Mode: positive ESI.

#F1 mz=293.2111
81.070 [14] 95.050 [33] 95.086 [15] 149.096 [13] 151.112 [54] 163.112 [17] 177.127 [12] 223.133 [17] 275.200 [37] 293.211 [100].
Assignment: Composition C18H29O3+; not identified further. Estimated probability 1.00. Elutes at 299 s.
Assigned peaks: 293.211: C18H29O3+ (precursor) | 223.133: C13H19O3+ | 177.127: C12H17O+ | 163.112: C11H15O+ | 151.112: C10H15O+ | 149.096: C10H13O+ | 95.086: C7H11+ | 95.050: C6H7O+ | 81.070: C6H9+

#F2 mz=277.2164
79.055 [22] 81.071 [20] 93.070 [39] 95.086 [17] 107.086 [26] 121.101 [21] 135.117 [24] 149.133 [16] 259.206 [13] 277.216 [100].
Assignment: Composition C18H29O2+; not identified further. Estimated probability 1.00. Elutes at 303 s.
Assigned peaks: 277.216: C18H29O2+ (precursor) | 259.206: C18H27O+ | 149.133: C11H17+ | 135.117: C10H15+ | 107.086: C8H11+ | 95.086: C7H11+ | 93.070: C7H9+ | 81.071: C6H9+ | 79.055: C6H7+

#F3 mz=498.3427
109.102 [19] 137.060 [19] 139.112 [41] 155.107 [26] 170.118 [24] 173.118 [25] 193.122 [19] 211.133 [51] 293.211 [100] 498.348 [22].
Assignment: Composition C27H48NO7+; not identified further. Estimated probability 0.91. Elutes at 304 s.
Assigned peaks: 498.348: C27H48NO7+ (precursor) | 293.211: C18H29O3+ | 211.133: C12H19O3+ | 193.122: C12H17O2+ | 173.118: C9H17O3+ | 170.118: C9H16NO2+ | 155.107: C9H15O2+ | 139.112: C9H15O+ | 137.060: C8H9O2+ | 109.102: C8H13+

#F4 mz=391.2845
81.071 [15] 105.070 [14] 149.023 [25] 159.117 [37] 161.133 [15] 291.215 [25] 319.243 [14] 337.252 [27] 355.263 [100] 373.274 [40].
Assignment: Ion C24H39O4+, likely [M+H]+ of C24H38O4; structure open. Estimated probability 0.80. Elutes at 301 s.
Assigned peaks: 373.274: C24H37O3+ | 355.263: C24H35O2+ | 337.252: C24H33O+ | 319.243: C24H31+ | 161.133: C12H17+ | 159.117: C12H15+ | 149.023: C8H5O3+ | 105.070: C8H9+ | 81.071: C6H9+
Candidates for C24H38O4 [M+H]+, with the chance of each: CC(CCC(=O)O)C1CCC2C3CC(=O)C4CC(O)CCC4(C)C3CCC12C, p=0.09 | 3beta,7beta-Dihydroxychol-5-en-24-oic Acid, CC(CCC(=O)O)C1CCC2C3C(O)C=C4CC(O)CCC4(C)C3CCC12C, p=0.05 | something else, p=0.86

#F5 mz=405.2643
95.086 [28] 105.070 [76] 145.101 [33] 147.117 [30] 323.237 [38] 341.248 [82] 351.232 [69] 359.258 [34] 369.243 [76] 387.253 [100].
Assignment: Composition C24H37O5+; not identified further. Estimated probability 1.00. Elutes at 302 s.
Assigned peaks: 387.253: C24H35O4+ | 369.243: C24H33O3+ | 359.258: C23H35O3+ | 351.232: C24H31O2+ | 341.248: C23H33O2+ | 323.237: C23H31O+ | 147.117: C11H15+ | 145.101: C11H13+ | 105.070: C8H9+ | 95.086: C7H11+

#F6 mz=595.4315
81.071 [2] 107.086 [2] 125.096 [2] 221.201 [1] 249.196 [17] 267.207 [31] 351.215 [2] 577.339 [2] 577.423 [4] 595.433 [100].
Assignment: C33H59N2O7+ fits the precursor and fragments; [M+H]+ of C33H58N2O7. Structure not assigned. Elutes at 298 s.
Assigned peaks: 595.433: C33H59N2O7+ (precursor) | 577.423: C33H57N2O6+ | 351.215: C15H31N2O7+ | 267.207: C15H27N2O2+ | 249.196: C15H25N2O+ | 221.201: C14H25N2+ | 125.096: C8H13O+ | 107.086: C8H11+ | 81.071: C6H9+

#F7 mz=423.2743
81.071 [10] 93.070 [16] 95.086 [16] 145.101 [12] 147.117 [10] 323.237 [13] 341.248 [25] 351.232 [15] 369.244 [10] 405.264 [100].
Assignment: Ion C24H39O6+, likely [M+H]+ of C24H38O6; structure open. Estimated probability 0.94. Elutes at 303 s.
Assigned peaks: 405.264: C24H37O5+ | 369.244: C24H33O3+ | 351.232: C24H31O2+ | 341.248: C23H33O2+ | 323.237: C23H31O+ | 147.117: C11H15+ | 145.101: C11H13+ | 95.086: C7H11+ | 93.070: C7H9+ | 81.071: C6H9+

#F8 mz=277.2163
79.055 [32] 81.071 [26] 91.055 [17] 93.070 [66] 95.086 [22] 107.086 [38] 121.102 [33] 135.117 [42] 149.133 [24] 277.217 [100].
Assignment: Composition C18H29O2+; not identified further. Estimated probability 1.00. Elutes at 297 s.
Assigned peaks: 277.217: C18H29O2+ (precursor) | 149.133: C11H17+ | 135.117: C10H15+ | 107.086: C8H11+ | 95.086: C7H11+ | 93.070: C7H9+ | 91.055: C7H7+ | 81.071: C6H9+ | 79.055: C6H7+

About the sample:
Sample origin: Mus musculus
Acquired on: Q Exactive
Study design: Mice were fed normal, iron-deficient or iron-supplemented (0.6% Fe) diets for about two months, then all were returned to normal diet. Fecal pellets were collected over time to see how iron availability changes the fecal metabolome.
Treatment: iron-supplemented diet (0.6% Fe)
Time: day 75
Extract: methanol-water (4:1)
Method: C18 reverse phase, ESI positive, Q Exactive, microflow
Diet phase: returned to normal diet
Material: feces
Health: healthy
Dataset: 09182020 Mouse diet study microflow
MassIVE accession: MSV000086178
